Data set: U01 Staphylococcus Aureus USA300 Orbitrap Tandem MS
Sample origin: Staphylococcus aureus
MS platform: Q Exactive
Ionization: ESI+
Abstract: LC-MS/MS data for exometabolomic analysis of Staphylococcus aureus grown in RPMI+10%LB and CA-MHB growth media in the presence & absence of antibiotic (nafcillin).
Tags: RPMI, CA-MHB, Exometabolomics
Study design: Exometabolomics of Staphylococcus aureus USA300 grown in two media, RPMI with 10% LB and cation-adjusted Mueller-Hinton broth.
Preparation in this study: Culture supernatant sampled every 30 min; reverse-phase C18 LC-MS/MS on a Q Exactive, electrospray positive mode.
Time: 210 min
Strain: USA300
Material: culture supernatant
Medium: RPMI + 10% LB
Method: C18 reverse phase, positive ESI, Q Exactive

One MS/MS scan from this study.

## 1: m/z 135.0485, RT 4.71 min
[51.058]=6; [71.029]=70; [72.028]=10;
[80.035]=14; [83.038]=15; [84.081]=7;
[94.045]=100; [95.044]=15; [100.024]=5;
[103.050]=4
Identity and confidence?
Unassigned.
